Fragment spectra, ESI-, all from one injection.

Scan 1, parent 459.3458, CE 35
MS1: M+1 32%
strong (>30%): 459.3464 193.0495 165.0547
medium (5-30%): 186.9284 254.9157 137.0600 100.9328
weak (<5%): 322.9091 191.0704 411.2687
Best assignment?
Likely formula C29H48O4 ([M-H]-, ion C29H47O4-). Class: Prenol lipids. Confidence 0.96. RT = 379 s.
Peak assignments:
- 137.0600 C8H9O2-
- 165.0547 C9H9O3-
- 191.0704 C11H11O3-
- 193.0495 C10H9O4-
- 459.3464 C29H47O4- (precursor)

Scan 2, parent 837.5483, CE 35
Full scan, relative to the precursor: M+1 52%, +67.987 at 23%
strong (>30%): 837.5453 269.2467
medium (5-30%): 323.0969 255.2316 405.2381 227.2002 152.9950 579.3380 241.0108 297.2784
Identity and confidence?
[M-H]- of PI 17:0_17:0, C43H83O13P (rule-based lipid annotation). RT = 381 s.
Peak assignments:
- 152.9950 C3H6O5P-
- 227.2002 C14H27O2-
- 241.0108 C6H10O8P-
- 255.2316 C16H31O2-
- 269.2467 C17H33O2-
- 297.2784 C19H37O2-
- 837.5453 C43H82O13P- (precursor)

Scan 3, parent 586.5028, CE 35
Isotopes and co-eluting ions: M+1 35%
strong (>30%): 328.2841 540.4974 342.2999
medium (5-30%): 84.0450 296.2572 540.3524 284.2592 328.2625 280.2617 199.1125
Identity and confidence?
Ion formula C34H68NO6-; adduct and structure open. Class: Sphingolipids. Confidence 1.00. RT = 388 s.
Peak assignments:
- 84.0450 C4H6NO-
- 199.1125 C14H15O-
- 280.2617 C18H34NO-
- 284.2592 C17H34NO2-
- 296.2572 C18H34NO2-
- 328.2841 C19H38NO3-
- 342.2999 C20H40NO3-
- 540.4974 C33H66NO4- (loss of CH2O2)

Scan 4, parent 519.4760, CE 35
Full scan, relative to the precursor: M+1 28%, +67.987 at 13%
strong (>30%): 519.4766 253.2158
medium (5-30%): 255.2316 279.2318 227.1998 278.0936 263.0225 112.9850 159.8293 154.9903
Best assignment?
Likely formula C34H64O3 ([M-H]-, ion C34H63O3-). Confidence 0.93. RT = 396 s.
Peak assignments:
- 227.1998 C14H27O2-
- 253.2158 C16H29O2-
- 255.2316 C16H31O2-
- 279.2318 C18H31O2-
- 519.4766 C34H63O3- (precursor)
Possible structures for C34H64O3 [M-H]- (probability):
- [(Z,12R)-12-hydroxyoctadec-9-enyl] (Z)-hexadec-9-enoate, CCCCCCC=CCCCCCCCC(=O)OCCCCCCCCC=CCC(O)CCCCCC (0.20)
- [(Z)-hexadec-9-enoyl] octadecanoate, CCCCCCC=CCCCCCCCC(=O)OC(=O)CCCCCCCCCCCCCCCCC (0.12)
- 16-hydroxyhexadecyl (9Z,12Z)-octadeca-9,12-dienoate, CCCCCC=CCC=CCCCCCCCC(=O)OCCCCCCCCCCCCCCCCO (0.06)
- none of these (0.62)

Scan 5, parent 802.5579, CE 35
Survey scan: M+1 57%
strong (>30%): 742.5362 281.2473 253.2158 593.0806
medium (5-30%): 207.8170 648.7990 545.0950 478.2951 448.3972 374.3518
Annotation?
phosphatidylcholine; PC 16:1_18:1; C42H80NO8P; [M+HCOO]-. RT = 399 s.
Peak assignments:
- 253.2158 C16H29O2-
- 281.2473 C18H33O2-
- 448.3972 C25H54NO5-
- 478.2951 C23H45NO7P-
- 742.5362 C41H77NO8P- (loss of C2H4O2)

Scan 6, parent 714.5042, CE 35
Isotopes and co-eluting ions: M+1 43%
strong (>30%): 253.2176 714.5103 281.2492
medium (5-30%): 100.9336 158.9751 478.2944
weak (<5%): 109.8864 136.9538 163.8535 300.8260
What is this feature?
Lipid PE 34:2 (C39H74NO8P, [M-H]-); chains and positions are not fixed. Confidence 0.93. RT = 402 s.
Peak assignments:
- 253.2176 C16H29O2-
- 281.2492 C18H33O2-
- 478.2944 C23H45NO7P-
- 714.5103 C39H73NO8P- (precursor)

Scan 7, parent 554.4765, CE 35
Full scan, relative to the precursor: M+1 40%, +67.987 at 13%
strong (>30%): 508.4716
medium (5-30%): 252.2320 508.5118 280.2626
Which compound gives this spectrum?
Ion formula C33H64NO5-; adduct and structure open. Confidence 1.00. RT = 403 s.
Peak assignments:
- 252.2320 C16H30NO-
- 280.2626 C18H34NO-
- 508.4716 C32H62NO3- (loss of CH2O2)

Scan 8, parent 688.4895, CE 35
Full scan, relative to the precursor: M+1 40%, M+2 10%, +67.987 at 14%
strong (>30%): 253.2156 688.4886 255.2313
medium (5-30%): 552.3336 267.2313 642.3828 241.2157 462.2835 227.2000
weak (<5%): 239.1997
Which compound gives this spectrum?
[M-H]- of PE 16:0_16:1, C37H72NO8P (rule-based lipid annotation). Chain lengths come from the fragments; sn-positions and double-bond positions are open. RT = 404 s.
Peak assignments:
- 227.2000 C14H27O2-
- 241.2157 C15H29O2-
- 253.2156 C16H29O2-
- 255.2313 C16H31O2-
- 267.2313 C17H31O2-
- 688.4886 C37H71NO8P- (precursor)

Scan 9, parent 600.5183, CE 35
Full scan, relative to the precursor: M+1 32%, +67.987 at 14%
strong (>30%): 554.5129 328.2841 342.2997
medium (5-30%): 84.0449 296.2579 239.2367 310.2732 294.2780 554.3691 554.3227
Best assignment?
Ion formula C35H70NO6-; adduct and structure open. Class: Sphingolipids. Confidence 1.00. RT = 405 s.
Peak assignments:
- 84.0449 C4H6NO-
- 239.2367 C16H31O-
- 294.2780 C19H36NO-
- 296.2579 C18H34NO2-
- 310.2732 C19H36NO2-
- 328.2841 C19H38NO3-
- 342.2997 C20H40NO3-
- 554.5129 C34H68NO4- (loss of CH2O2)

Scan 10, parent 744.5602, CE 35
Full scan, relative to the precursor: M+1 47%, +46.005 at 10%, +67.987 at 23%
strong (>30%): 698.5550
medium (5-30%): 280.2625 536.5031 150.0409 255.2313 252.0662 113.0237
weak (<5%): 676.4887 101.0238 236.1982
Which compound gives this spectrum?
Ion formula C41H78NO10-; adduct and structure open. Class: Sphingolipids. Confidence 0.99. RT = 406 s.
Peak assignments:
- 101.0238 C4H5O3-
- 113.0237 C5H5O3-
- 150.0409 C4H8NO5-
- 252.0662 C15H10NO3-
- 255.2313 C16H31O2-
- 280.2625 C18H34NO-
- 536.5031 C34H66NO3-
- 698.5550 C40H76NO8- (loss of CH2O2)

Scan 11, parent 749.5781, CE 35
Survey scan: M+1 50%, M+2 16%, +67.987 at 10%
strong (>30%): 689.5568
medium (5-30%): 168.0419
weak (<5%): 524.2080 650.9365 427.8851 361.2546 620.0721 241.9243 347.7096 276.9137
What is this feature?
Fragments are those of a sphingomyelin. Mass fits SM 34:0;O2, C39H81N2O6P, as [M+HCOO]-. RT = 407 s.
Peak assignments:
- 168.0419 C4H11NO4P-
- 689.5568 C38H78N2O6P- (loss of C2H4O2)

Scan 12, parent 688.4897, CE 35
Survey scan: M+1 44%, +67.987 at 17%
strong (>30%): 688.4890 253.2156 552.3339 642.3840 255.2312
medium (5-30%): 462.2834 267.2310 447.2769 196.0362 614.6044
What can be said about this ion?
[M-H]- of PE 16:0_16:1, C37H72NO8P (rule-based lipid annotation). RT = 407 s.
Peak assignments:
- 196.0362 C5H11NO5P-
- 253.2156 C16H29O2-
- 255.2312 C16H31O2-
- 267.2310 C17H31O2-
- 688.4890 C37H71NO8P- (precursor)

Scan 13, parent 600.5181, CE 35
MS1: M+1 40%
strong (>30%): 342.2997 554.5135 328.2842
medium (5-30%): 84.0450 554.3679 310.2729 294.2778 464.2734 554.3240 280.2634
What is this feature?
Ion formula C35H70NO6-; adduct and structure open. Confidence 1.00. RT = 412 s.
Peak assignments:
- 84.0450 C4H6NO-
- 280.2634 C18H34NO-
- 294.2778 C19H36NO-
- 310.2729 C19H36NO2-
- 328.2842 C19H38NO3-
- 342.2997 C20H40NO3-
- 554.5135 C34H68NO4- (loss of CH2O2)

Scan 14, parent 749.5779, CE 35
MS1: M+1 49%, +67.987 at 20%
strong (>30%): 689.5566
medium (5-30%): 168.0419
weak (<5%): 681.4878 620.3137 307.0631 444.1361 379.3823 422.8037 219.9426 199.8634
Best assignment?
SM 34:0;O2, C39H81N2O6P, [M+HCOO]-; sphingomyelin by its class-specific fragments. RT = 413 s.
Peak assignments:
- 168.0419 C4H11NO4P-
- 689.5566 C38H78N2O6P- (loss of C2H4O2)

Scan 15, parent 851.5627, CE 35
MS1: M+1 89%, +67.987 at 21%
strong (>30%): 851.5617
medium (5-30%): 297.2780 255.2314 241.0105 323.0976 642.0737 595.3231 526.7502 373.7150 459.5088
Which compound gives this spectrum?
Level 3: PI 16:0_19:0 | C44H85O13P | [M-H]-. RT = 414 s.
Peak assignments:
- 241.0105 C6H10O8P-
- 255.2314 C16H31O2-
- 297.2780 C19H37O2-
- 595.3231 C28H52O11P-
- 851.5617 C44H84O13P- (precursor)

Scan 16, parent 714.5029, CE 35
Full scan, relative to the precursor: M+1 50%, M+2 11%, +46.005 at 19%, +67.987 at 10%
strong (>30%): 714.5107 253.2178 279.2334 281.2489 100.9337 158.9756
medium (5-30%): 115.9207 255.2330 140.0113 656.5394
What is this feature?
PE 34:2, C39H74NO8P, [M-H]-; phosphatidylethanolamine by its class-specific fragments. Only the total of carbons and double bonds is known. RT = 414 s.
Peak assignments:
- 140.0113 C2H7NO4P-
- 253.2178 C16H29O2-
- 255.2330 C16H31O2-
- 279.2334 C18H31O2-
- 281.2489 C18H33O2-
- 714.5107 C39H73NO8P- (precursor)

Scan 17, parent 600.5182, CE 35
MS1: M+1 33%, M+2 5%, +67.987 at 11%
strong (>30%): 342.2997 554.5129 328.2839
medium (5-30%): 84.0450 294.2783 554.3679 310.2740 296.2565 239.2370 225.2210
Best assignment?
Ion formula C35H70NO6-; adduct and structure open. Confidence 1.00. RT = 416 s.
Peak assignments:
- 84.0450 C4H6NO-
- 225.2210 C15H29O-
- 239.2370 C16H31O-
- 294.2783 C19H36NO-
- 296.2565 C18H34NO2-
- 310.2740 C19H36NO2-
- 328.2839 C19H38NO3-
- 342.2997 C20H40NO3-
- 554.5129 C34H68NO4- (loss of CH2O2)

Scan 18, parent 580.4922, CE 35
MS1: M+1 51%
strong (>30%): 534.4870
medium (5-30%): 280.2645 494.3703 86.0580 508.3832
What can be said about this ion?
Ion formula C35H66NO5-; adduct and structure open. Confidence 0.93. RT = 416 s.
Peak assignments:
- 280.2645 C18H34NO-
- 534.4870 C34H64NO3- (loss of CH2O2)

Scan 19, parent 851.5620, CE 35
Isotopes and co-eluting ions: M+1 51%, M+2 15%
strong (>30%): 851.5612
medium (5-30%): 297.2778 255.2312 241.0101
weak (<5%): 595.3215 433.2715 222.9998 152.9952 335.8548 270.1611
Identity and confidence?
[M-H]- of PI 16:0_19:0, C44H85O13P (rule-based lipid annotation). Branching and the place of the chain on the backbone are not determined. RT = 418 s.
Peak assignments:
- 152.9952 C3H6O5P-
- 222.9998 C6H8O7P-
- 241.0101 C6H10O8P-
- 255.2312 C16H31O2-
- 297.2778 C19H37O2-
- 595.3215 C28H52O11P-
- 851.5612 C44H84O13P- (precursor)

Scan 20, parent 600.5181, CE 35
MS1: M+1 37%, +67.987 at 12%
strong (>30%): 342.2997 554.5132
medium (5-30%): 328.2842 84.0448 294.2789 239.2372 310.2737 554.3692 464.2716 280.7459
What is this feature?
Ion formula C35H70NO6-; adduct and structure open. Class: Sphingolipids. Confidence 1.00. RT = 419 s.
Peak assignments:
- 84.0448 C4H6NO-
- 239.2372 C16H31O-
- 294.2789 C19H36NO-
- 310.2737 C19H36NO2-
- 328.2842 C19H38NO3-
- 342.2997 C20H40NO3-
- 554.5132 C34H68NO4- (loss of CH2O2)

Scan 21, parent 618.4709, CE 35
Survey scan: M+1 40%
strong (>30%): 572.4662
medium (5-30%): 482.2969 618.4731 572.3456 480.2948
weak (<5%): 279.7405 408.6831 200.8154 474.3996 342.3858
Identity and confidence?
Ion formula C37H64NO6-; adduct and structure open. Confidence 0.96. RT = 421 s.
Peak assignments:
- 572.4662 C36H62NO4- (loss of CH2O2)
- 618.4731 C37H64NO6- (precursor)

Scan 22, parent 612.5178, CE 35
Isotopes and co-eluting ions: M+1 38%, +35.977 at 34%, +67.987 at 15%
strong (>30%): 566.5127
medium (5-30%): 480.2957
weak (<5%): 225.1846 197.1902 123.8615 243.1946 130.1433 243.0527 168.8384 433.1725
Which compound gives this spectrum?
Ion formula C36H70NO6-; adduct and structure open. Confidence 0.99. RT = 421 s.
Peak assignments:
- 225.1846 C14H25O2-
- 566.5127 C35H68NO4- (loss of CH2O2)

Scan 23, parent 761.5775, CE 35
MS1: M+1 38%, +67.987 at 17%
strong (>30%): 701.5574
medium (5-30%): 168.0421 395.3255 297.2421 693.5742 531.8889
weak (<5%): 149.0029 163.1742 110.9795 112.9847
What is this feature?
sphingomyelin; SM 35:1;O2; C40H81N2O6P; [M+HCOO]-. RT = 422 s.
Peak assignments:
- 168.0421 C4H11NO4P-
- 297.2421 C18H33O3-
- 701.5574 C39H78N2O6P- (loss of C2H4O2)

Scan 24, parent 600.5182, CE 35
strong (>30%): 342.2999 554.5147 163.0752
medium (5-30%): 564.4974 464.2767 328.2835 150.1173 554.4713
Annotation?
Ion formula C35H70NO6-; adduct and structure open. Class: Sphingolipids. Confidence 0.92. RT = 423 s.
Peak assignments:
- 163.0752 C10H11O2-
- 328.2835 C19H38NO3-
- 342.2999 C20H40NO3-
- 554.5147 C34H68NO4- (loss of CH2O2)
- 564.4974 C35H66NO4- (loss of 2 H2O)

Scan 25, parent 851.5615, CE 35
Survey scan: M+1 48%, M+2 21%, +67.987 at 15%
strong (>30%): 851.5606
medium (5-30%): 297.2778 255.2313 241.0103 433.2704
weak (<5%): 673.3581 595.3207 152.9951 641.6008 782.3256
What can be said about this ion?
PI 16:0_19:0, C44H85O13P, [M-H]-; phosphatidylinositol by its class-specific fragments. RT = 425 s.
Peak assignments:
- 152.9951 C3H6O5P-
- 241.0103 C6H10O8P-
- 255.2313 C16H31O2-
- 297.2778 C19H37O2-
- 595.3207 C28H52O11P-
- 851.5606 C44H84O13P- (precursor)

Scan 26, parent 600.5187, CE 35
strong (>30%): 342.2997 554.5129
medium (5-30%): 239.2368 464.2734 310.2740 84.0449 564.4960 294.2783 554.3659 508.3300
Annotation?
Ion formula C35H70NO6-; adduct and structure open. Class: Sphingolipids. Confidence 0.98. RT = 426 s.
Peak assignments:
- 84.0449 C4H6NO-
- 239.2368 C16H31O-
- 294.2783 C19H36NO-
- 310.2740 C19H36NO2-
- 342.2997 C20H40NO3-
- 554.5129 C34H68NO4- (loss of CH2O2)
- 564.4960 C35H66NO4- (loss of 2 H2O)

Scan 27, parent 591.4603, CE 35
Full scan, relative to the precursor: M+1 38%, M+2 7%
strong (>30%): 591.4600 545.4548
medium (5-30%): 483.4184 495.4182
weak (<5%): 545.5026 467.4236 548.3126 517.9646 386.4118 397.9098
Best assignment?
Ion formula C36H63O6-; adduct and structure open. Confidence 1.00. RT = 431 s.
Peak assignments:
- 483.4184 C33H55O2-
- 495.4182 C34H55O2- (loss of C2H8O4)
- 545.4548 C35H61O4- (loss of CH2O2)
- 591.4600 C36H63O6- (precursor)

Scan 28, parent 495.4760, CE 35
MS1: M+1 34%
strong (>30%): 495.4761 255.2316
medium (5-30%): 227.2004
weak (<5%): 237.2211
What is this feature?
Likely formula C32H64O3 ([M-H]-, ion C32H63O3-). Confidence 0.92. RT = 432 s.
Peak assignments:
- 227.2004 C14H27O2-
- 255.2316 C16H31O2-
- 495.4761 C32H63O3- (precursor)
Possible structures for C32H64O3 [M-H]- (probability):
- 12-hydroxyoctadecyl tetradecanoate, CCCCCCCCCCCCCC(=O)OCCCCCCCCCCCC(O)CCCCCC (0.06)
- 7-hydroxyoctadecyl tetradecanoate, CCCCCCCCCCCCCC(=O)OCCCCCCC(O)CCCCCCCCCCC (0.04)
- none of these (0.90)

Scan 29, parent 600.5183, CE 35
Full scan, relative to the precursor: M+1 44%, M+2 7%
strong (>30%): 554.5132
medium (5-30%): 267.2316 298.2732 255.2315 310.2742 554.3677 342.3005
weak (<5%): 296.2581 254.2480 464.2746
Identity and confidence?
Ion formula C35H70NO6-; adduct and structure open. Class: Sphingolipids. Confidence 1.00. RT = 433 s.
Peak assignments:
- 254.2480 C16H32NO-
- 255.2315 C16H31O2-
- 267.2316 C17H31O2-
- 296.2581 C18H34NO2-
- 298.2732 C18H36NO2-
- 310.2742 C19H36NO2-
- 342.3005 C20H40NO3-
- 554.5132 C34H68NO4- (loss of CH2O2)

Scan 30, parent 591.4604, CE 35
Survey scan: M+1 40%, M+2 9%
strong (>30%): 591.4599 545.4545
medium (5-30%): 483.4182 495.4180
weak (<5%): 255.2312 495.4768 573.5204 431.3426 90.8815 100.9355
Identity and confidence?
Ion formula C36H63O6-; adduct and structure open. Class: Prenol lipids. Confidence 1.00. RT = 437 s.
Peak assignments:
- 255.2312 C16H31O2-
- 483.4182 C33H55O2-
- 495.4180 C34H55O2- (loss of C2H8O4)
- 545.4545 C35H61O4- (loss of CH2O2)
- 591.4599 C36H63O6- (precursor)

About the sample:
Organism or sample type: Homo sapiens
Acquired on: Obitrap ID-X Tribrid
Time: 219 days post-mortem
Decomposition stage: Skeletonised
Method: HILIC, negative ESI, metabolomics
Material: tibial bone
Clinical group: deceased body donor
Study: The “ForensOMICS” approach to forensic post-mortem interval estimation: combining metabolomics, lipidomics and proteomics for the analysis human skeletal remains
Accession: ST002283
